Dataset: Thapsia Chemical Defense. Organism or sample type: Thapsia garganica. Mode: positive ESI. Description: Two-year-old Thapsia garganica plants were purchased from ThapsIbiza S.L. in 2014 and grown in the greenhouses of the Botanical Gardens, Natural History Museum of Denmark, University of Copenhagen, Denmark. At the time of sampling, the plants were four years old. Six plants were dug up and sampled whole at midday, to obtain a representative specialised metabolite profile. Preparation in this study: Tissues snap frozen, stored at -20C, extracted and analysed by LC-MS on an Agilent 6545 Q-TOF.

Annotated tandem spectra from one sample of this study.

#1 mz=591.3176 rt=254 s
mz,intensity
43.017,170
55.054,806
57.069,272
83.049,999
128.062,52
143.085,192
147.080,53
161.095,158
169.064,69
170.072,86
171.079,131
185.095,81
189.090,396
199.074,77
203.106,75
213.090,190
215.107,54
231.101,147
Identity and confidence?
Composition C32H47O10+; not identified further.
Peak formulas, by exact mass: 43.017 C2H3O+ | 55.054 C4H7+ | 57.069 C4H9+ | 83.049 C5H7O+ | 143.085 C11H11+ | 147.080 C10H11O+ | 161.095 C11H13O+ | 169.064 C12H9O+ | 171.079 C12H11O+ | 185.095 C13H13O+ | 189.090 C12H13O2+ | 199.074 C13H11O2+ | 203.106 C13H15O2+ | 213.090 C14H13O2+ | 215.107 C14H15O2+ | 231.101 C14H15O3+

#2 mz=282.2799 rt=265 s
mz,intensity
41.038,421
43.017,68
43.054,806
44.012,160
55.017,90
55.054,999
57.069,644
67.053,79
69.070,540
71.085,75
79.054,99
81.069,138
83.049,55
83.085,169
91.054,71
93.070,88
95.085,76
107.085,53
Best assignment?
Ion C18H36NO+, likely [M+H]+ of C18H35NO; structure open.
Peak formulas, by exact mass: 41.038 C3H5+ | 43.017 C2H3O+ | 43.054 C3H7+ | 44.012 CH2NO+ | 55.017 C3H3O+ | 55.054 C4H7+ | 57.069 C4H9+ | 67.053 C5H7+ | 69.070 C5H9+ | 71.085 C5H11+ | 79.054 C6H7+ | 81.069 C6H9+ | 83.049 C5H7O+ | 83.085 C6H11+ | 91.054 C7H7+ | 93.070 C7H9+ | 95.085 C7H11+ | 107.085 C8H11+

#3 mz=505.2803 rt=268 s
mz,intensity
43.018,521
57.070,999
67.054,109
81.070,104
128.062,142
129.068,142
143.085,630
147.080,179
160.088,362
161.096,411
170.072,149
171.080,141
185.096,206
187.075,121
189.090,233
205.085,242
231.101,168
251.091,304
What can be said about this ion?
Composition C28H41O8+; not identified further.
Peak formulas, by exact mass: 43.018 C2H3O+ | 57.070 C4H9+ | 67.054 C5H7+ | 81.070 C6H9+ | 128.062 C10H8+• | 143.085 C11H11+ | 147.080 C10H11O+ | 160.088 C11H12O+• | 161.096 C11H13O+ | 170.072 C12H10O+• | 171.080 C12H11O+ | 185.096 C13H13O+ | 187.075 C12H11O2+ | 189.090 C12H13O2+ | 205.085 C12H13O3+ | 231.101 C14H15O3+ | 251.091 C13H15O5+

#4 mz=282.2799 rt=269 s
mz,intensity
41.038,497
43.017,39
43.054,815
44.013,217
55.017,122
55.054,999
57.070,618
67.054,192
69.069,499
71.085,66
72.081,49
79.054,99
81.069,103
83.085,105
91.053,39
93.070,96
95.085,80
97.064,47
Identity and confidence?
Ion C18H36NO+, likely [M+H]+ of C18H35NO; structure open.
Peak formulas, by exact mass: 41.038 C3H5+ | 43.054 C3H7+ | 44.013 CH2NO+ | 55.017 C3H3O+ | 55.054 C4H7+ | 57.070 C4H9+ | 67.054 C5H7+ | 69.069 C5H9+ | 71.085 C5H11+ | 72.081 C4H10N+ | 79.054 C6H7+ | 81.069 C6H9+ | 83.085 C6H11+ | 93.070 C7H9+ | 95.085 C7H11+ | 97.064 C6H9O+

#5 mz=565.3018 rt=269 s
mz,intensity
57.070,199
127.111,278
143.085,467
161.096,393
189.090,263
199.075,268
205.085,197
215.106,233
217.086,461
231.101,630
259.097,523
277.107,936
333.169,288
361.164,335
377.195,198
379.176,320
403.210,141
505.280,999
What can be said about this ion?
Ion C30H45O10+, likely [M+H]+ of C30H44O10; structure open.
Peak formulas, by exact mass: 57.070 C4H9+ | 127.111 C8H15O+ | 143.085 C11H11+ | 161.096 C11H13O+ | 189.090 C12H13O2+ | 199.075 C13H11O2+ | 205.085 C12H13O3+ | 215.106 C14H15O2+ | 217.086 C13H13O3+ | 231.101 C14H15O3+ | 259.097 C15H15O4+ | 277.107 C15H17O5+ | 333.169 C19H25O5+ | 361.164 C20H25O6+ | 377.195 C21H29O6+ | 379.176 C20H27O7+ | 403.210 C23H31O6+ | 505.280 C28H41O8+

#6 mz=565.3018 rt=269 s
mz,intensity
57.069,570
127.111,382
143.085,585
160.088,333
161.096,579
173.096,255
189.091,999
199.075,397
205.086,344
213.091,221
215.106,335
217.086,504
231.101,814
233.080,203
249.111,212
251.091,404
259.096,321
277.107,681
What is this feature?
Ion C30H45O10+, likely [M+H]+ of C30H44O10; structure open.
Chance of each structure for C30H44O10 [M+H]+: CC=C(C)C(=O)OC1C(C)=C2C(C1OC(=O)CCCCCCC)C(C)(OC(C)=O)CC(O)C1(O)C(C)C(=O)OC21 0.20 | something else 0.80
Peak formulas, by exact mass: 57.069 C4H9+ | 127.111 C8H15O+ | 143.085 C11H11+ | 160.088 C11H12O+• | 161.096 C11H13O+ | 173.096 C12H13O+ | 189.091 C12H13O2+ | 199.075 C13H11O2+ | 205.086 C12H13O3+ | 213.091 C14H13O2+ | 215.106 C14H15O2+ | 217.086 C13H13O3+ | 231.101 C14H15O3+ | 233.080 C13H13O4+ | 249.111 C14H17O4+ | 251.091 C13H15O5+ | 259.096 C15H15O4+ | 277.107 C15H17O5+

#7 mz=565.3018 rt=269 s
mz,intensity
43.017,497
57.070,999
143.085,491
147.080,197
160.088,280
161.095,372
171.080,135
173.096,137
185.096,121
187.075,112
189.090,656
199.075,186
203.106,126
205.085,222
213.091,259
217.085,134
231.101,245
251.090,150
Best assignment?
Composition C30H45O10+; not identified further.
Peak formulas, by exact mass: 43.017 C2H3O+ | 57.070 C4H9+ | 143.085 C11H11+ | 147.080 C10H11O+ | 160.088 C11H12O+• | 161.095 C11H13O+ | 171.080 C12H11O+ | 173.096 C12H13O+ | 185.096 C13H13O+ | 187.075 C12H11O2+ | 189.090 C12H13O2+ | 199.075 C13H11O2+ | 203.106 C13H15O2+ | 205.085 C12H13O3+ | 213.091 C14H13O2+ | 217.085 C13H13O3+ | 231.101 C14H15O3+ | 251.090 C13H15O5+

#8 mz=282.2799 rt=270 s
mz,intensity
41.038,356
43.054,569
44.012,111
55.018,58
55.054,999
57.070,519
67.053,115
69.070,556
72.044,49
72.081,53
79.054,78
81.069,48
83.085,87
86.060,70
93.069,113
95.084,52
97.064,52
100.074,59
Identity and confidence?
Ion C18H36NO+, likely [M+H]+ of C18H35NO; structure open.
Peak formulas, by exact mass: 41.038 C3H5+ | 43.054 C3H7+ | 44.012 CH2NO+ | 55.018 C3H3O+ | 55.054 C4H7+ | 57.070 C4H9+ | 67.053 C5H7+ | 69.070 C5H9+ | 72.044 C3H6NO+ | 72.081 C4H10N+ | 79.054 C6H7+ | 81.069 C6H9+ | 83.085 C6H11+ | 86.060 C4H8NO+ | 93.069 C7H9+ | 95.084 C7H11+ | 97.064 C6H9O+

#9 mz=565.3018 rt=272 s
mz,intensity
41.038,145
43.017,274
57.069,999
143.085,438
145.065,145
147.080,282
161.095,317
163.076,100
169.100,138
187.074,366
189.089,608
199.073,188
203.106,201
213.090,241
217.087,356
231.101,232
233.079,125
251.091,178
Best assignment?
Ion C30H45O10+, likely [M+H]+ of C30H44O10; structure open.
Chance of each structure for C30H44O10 [M+H]+: CC=C(C)C(=O)OC1C(C)=C2C(C1OC(=O)CCCCCCC)C(C)(OC(C)=O)CC(O)C1(O)C(C)C(=O)OC21 0.19 | something else 0.81
Peak formulas, by exact mass: 41.038 C3H5+ | 43.017 C2H3O+ | 57.069 C4H9+ | 143.085 C11H11+ | 145.065 C10H9O+ | 147.080 C10H11O+ | 161.095 C11H13O+ | 163.076 C10H11O2+ | 169.100 C13H13+ | 187.074 C12H11O2+ | 189.089 C12H13O2+ | 203.106 C13H15O2+ | 213.090 C14H13O2+ | 217.087 C13H13O3+ | 231.101 C14H15O3+ | 233.079 C13H13O4+ | 251.091 C13H15O5+

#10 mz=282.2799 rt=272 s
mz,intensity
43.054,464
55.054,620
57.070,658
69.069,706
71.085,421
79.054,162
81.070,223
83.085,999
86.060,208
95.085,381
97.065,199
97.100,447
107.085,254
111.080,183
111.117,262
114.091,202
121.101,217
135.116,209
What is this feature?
C18H35NO, seen as [M+H]+: FA 18:1 amide.
Peak formulas, by exact mass: 55.054 C4H7+ | 57.070 C4H9+ | 69.069 C5H9+ | 71.085 C5H11+ | 79.054 C6H7+ | 81.070 C6H9+ | 83.085 C6H11+ | 86.060 C4H8NO+ | 95.085 C7H11+ | 97.065 C6H9O+ | 97.100 C7H13+ | 107.085 C8H11+ | 111.080 C7H11O+ | 111.117 C8H15+ | 114.091 C6H12NO+ | 121.101 C9H13+ | 135.116 C10H15+

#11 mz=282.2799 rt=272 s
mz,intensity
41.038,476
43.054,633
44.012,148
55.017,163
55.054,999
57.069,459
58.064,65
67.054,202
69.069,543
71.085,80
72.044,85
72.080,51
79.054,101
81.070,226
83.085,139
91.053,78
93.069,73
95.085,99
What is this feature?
Ion C18H36NO+, likely [M+H]+ of C18H35NO; structure open.
Peak formulas, by exact mass: 41.038 C3H5+ | 43.054 C3H7+ | 44.012 CH2NO+ | 55.017 C3H3O+ | 55.054 C4H7+ | 57.069 C4H9+ | 58.064 C3H8N+ | 67.054 C5H7+ | 69.069 C5H9+ | 71.085 C5H11+ | 72.044 C3H6NO+ | 72.080 C4H10N+ | 79.054 C6H7+ | 81.070 C6H9+ | 83.085 C6H11+ | 91.053 C7H7+ | 93.069 C7H9+ | 95.085 C7H11+

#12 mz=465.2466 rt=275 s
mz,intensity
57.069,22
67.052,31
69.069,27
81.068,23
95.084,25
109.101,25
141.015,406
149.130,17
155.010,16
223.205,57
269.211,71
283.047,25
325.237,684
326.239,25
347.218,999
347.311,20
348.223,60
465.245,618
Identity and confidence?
Ion C23H38NaO8+, likely [M+Na]+ of C23H38O8; structure open.
Chance of each structure for C23H38O8 [M+Na]+: O=C(O)CCC(=O)OCC1COC(=O)CCCCCCCCCCCCCCC(=O)O1 (in silico) 0.16 | something else 0.84
Peak formulas, by exact mass: 141.015 C4H6NaO4+ | 223.205 C15H27O+ | 269.211 C16H29O3+ | 325.237 C19H33O4+ | 465.245 C23H38NaO8+ (precursor)

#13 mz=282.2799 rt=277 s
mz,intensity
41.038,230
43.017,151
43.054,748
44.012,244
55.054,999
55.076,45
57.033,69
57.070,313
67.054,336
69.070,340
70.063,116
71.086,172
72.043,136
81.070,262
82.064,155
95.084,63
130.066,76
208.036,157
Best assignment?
Ion C18H36NO+, likely [M+H]+ of C18H35NO; structure open.
Peak formulas, by exact mass: 41.038 C3H5+ | 43.017 C2H3O+ | 43.054 C3H7+ | 44.012 CH2NO+ | 55.054 C4H7+ | 57.033 C3H5O+ | 57.070 C4H9+ | 67.054 C5H7+ | 69.070 C5H9+ | 71.086 C5H11+ | 72.043 C3H6NO+ | 81.070 C6H9+ | 82.064 C5H8N+

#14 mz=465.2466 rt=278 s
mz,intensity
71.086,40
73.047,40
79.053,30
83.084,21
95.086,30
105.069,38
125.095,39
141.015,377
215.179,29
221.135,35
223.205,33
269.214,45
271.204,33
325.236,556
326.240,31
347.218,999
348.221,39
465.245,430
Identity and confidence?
Ion C23H38NaO8+, likely [M+Na]+ of C23H38O8; structure open.
Chance of each structure for C23H38O8 [M+Na]+: O=C(O)CCC(=O)OCC1COC(=O)CCCCCCCCCCCCCCC(=O)O1 (in silico) 0.16 | something else 0.84
Peak formulas, by exact mass: 141.015 C4H6NaO4+ | 347.218 C19H32NaO4+ | 465.245 C23H38NaO8+ (precursor)

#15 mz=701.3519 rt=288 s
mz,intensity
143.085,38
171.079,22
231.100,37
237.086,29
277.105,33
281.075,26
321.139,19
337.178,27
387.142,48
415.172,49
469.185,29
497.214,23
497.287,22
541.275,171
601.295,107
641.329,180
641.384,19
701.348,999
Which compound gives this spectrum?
Ion C36H54NaO12+, likely [M+Na]+ of C36H54O12; structure open. Class: Carboxylic acids and derivatives.
Chance of each structure for C36H54O12 [M+Na]+: CC=C(C)C(=O)OC1C(C)=C2C(C1OC(=O)CCCCCCC)C(C)(OC(=O)CCC)CC(OC(=O)CCC)C1(O)C2OC(=O)C1(C)O 0.16 | CC=C(C)C(=O)OC1C(C)=C2C(C1OC(=O)CCCCC(C)CC)C(C)(OC(C)=O)CC(OC(=O)C(C)CC)C1(O)C2OC(=O)C1(C)O 0.05 | CC=C(C)C(=O)OC1C(C)=C2C(C1OC(=O)CCCCCCCCC)C(C)(OC(C)=O)CC(OC(=O)CCC)C1(O)C2OC(=O)C1(C)O (in silico) 0.05 | CC=C(C)C(=O)OC1C(C)=C2C(C1OC(=O)CCCCCCC)C(C)(OC(C)=O)CC(OC(=O)CCC)C1(O)C2OC(=O)C1(C)OCC (in silico) 0.03 | something else 0.71
Peak formulas, by exact mass: 143.085 C11H11+ | 171.079 C10H12NaO+ | 469.185 C24H30NaO8+ | 497.214 C26H34NaO8+ | 641.329 C34H50NaO10+ | 701.348 C36H54NaO12+ (precursor)

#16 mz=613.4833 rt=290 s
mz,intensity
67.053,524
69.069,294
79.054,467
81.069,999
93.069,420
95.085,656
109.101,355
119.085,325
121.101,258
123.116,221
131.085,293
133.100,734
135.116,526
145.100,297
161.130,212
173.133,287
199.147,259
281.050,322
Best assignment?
Ion C39H65O5+, likely [M+H]+ of C39H64O5; structure open. Class: Glycerolipids.
Peak formulas, by exact mass: 67.053 C5H7+ | 69.069 C5H9+ | 79.054 C6H7+ | 81.069 C6H9+ | 93.069 C7H9+ | 95.085 C7H11+ | 109.101 C8H13+ | 119.085 C9H11+ | 121.101 C9H13+ | 123.116 C9H15+ | 131.085 C10H11+ | 133.100 C10H13+ | 135.116 C10H15+ | 145.100 C11H13+ | 173.133 C13H17+ | 199.147 C15H19+

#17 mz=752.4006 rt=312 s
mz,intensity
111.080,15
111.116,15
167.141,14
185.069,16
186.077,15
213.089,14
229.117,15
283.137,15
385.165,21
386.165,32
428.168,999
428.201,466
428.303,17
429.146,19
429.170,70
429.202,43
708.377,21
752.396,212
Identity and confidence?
Not annotated.

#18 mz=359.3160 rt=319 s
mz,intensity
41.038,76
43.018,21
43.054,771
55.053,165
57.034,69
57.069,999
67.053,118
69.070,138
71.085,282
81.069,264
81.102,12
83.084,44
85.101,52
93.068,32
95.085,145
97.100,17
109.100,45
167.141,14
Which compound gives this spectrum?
Ion C21H43O4+, likely [M+H]+ of C21H42O4; structure open.
Peak formulas, by exact mass: 41.038 C3H5+ | 43.054 C3H7+ | 55.053 C4H7+ | 57.034 C3H5O+ | 57.069 C4H9+ | 67.053 C5H7+ | 69.070 C5H9+ | 71.085 C5H11+ | 81.069 C6H9+ | 83.084 C6H11+ | 85.101 C6H13+ | 95.085 C7H11+ | 109.100 C8H13+

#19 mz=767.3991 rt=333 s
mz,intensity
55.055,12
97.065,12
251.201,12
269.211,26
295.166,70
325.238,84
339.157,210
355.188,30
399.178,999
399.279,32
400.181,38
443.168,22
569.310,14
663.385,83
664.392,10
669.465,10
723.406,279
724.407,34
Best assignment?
Unassigned.

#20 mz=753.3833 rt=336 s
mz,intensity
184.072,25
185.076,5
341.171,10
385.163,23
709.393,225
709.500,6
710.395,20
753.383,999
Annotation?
Unknown.

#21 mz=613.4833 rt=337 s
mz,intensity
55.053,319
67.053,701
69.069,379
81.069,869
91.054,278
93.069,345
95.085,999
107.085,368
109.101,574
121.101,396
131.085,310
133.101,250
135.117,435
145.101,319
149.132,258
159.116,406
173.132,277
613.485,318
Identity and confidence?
Composition C39H65O5+; not identified further. Class: Glycerolipids.
Peak formulas, by exact mass: 55.053 C4H7+ | 67.053 C5H7+ | 69.069 C5H9+ | 81.069 C6H9+ | 91.054 C7H7+ | 93.069 C7H9+ | 95.085 C7H11+ | 107.085 C8H11+ | 109.101 C8H13+ | 121.101 C9H13+ | 131.085 C10H11+ | 133.101 C10H13+ | 135.117 C10H15+ | 145.101 C11H13+ | 149.132 C11H17+ | 159.116 C12H15+ | 173.132 C13H17+ | 613.485 C39H65O5+ (precursor)

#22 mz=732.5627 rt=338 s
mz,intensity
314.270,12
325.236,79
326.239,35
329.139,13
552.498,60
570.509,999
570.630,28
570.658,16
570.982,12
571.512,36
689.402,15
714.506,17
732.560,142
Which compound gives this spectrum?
Lipid HexCer 34:1;O4 (C40H77NO10, [M+H]+); chains and positions are not fixed.
Peak formulas, by exact mass: 325.236 C19H33O4+ | 552.498 C34H66NO4+ | 570.509 C34H68NO5+ | 732.560 C40H78NO10+ (precursor)

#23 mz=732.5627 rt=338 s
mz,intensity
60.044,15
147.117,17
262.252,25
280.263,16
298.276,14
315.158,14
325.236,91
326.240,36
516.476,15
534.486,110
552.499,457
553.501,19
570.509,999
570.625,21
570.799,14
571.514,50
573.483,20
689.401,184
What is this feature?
Lipid HexCer 34:1;O4 (C40H77NO10, [M+H]+); chains and positions are not fixed.
Peak formulas, by exact mass: 325.236 C19H33O4+ | 534.486 C34H64NO3+ | 552.499 C34H66NO4+ | 570.509 C34H68NO5+

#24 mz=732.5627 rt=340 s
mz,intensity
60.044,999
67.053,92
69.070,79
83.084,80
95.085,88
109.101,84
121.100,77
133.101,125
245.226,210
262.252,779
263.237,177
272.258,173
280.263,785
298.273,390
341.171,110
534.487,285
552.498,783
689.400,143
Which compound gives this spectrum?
Ion C40H78NO10+, likely [M+H]+ of C40H77NO10; structure open. Class: Sphingolipids.
Peak formulas, by exact mass: 60.044 C2H6NO+ | 67.053 C5H7+ | 69.070 C5H9+ | 83.084 C6H11+ | 95.085 C7H11+ | 109.101 C8H13+ | 121.100 C9H13+ | 133.101 C10H13+ | 245.226 C18H29+ | 262.252 C18H32N+ | 263.237 C18H31O+ | 272.258 C16H34NO2+ | 280.263 C18H34NO+ | 298.273 C18H36NO2+ | 534.487 C34H64NO3+ | 552.498 C34H66NO4+

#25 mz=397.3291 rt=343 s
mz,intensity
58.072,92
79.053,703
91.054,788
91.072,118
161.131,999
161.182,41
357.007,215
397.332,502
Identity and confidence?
Unassigned.

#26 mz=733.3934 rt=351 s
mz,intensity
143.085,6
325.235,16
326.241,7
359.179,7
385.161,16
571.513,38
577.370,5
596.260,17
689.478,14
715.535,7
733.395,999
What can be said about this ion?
No annotation.

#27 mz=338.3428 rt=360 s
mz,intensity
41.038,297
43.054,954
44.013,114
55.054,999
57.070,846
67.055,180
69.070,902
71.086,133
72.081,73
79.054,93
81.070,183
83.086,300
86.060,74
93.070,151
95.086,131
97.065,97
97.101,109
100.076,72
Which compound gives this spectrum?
C22H43NO, [M+H]+: FA 22:1 amide or an isomer (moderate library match).
Peak formulas, by exact mass: 41.038 C3H5+ | 43.054 C3H7+ | 55.054 C4H7+ | 57.070 C4H9+ | 67.055 C5H7+ | 69.070 C5H9+ | 71.086 C5H11+ | 72.081 C4H10N+ | 81.070 C6H9+ | 83.086 C6H11+ | 86.060 C4H8NO+ | 93.070 C7H9+ | 95.086 C7H11+ | 97.065 C6H9O+ | 97.101 C7H13+ | 100.076 C5H10NO+

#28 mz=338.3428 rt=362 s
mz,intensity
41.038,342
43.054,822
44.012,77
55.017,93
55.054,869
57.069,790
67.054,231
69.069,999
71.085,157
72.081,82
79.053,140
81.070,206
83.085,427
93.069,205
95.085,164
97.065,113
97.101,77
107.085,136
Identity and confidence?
C22H43NO, [M+H]+: FA 22:1 amide or an isomer (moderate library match). The chain is known only by its carbons and double bonds.
Peak formulas, by exact mass: 41.038 C3H5+ | 43.054 C3H7+ | 55.017 C3H3O+ | 55.054 C4H7+ | 57.069 C4H9+ | 67.054 C5H7+ | 69.069 C5H9+ | 71.085 C5H11+ | 72.081 C4H10N+ | 81.070 C6H9+ | 83.085 C6H11+ | 93.069 C7H9+ | 95.085 C7H11+ | 97.065 C6H9O+ | 97.101 C7H13+ | 107.085 C8H11+

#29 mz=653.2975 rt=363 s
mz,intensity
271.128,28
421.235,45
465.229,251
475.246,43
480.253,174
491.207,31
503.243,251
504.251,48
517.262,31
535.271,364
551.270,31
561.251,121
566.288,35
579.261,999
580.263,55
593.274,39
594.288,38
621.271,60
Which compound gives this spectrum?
Ion C37H41N4O7+, likely [M+H]+ of C37H40N4O7; structure open.
Chance of each structure for C37H40N4O7 [M+H]+: C=Cc1c(C)c2cc3nc(c4c5nc(cc6[nH]c(cc1[nH]2)c(C)c6CC)C(C)=C5C(=O)OC4(OC)C(=O)OC)C(CCC(=O)OC)C3C 0.25 | C=Cc1c2[nH]c(c1C)C=C1N=C(C(=C(O)C(=O)OC)C3=NC(=CC4=NC(=C2)C(C)=C4CC)C(C)=C3C(=O)OC)C(CCC(=O)OC)C1C 0.24 | CCC1=C(C=O)c2cc3[nH]c(cc4nc(c5c6[nH]c(cc1n2)c(C)c6C(=O)C5(OC)C(=O)OC)C(CCC(=O)OC)C4C)c(C)c3CC (in silico) 0.03 | something else 0.48
Peak formulas, by exact mass: 480.253 C32H34NO3+ | 561.251 C34H33N4O4+ | 579.261 C34H35N4O5+ | 621.271 C36H37N4O6+
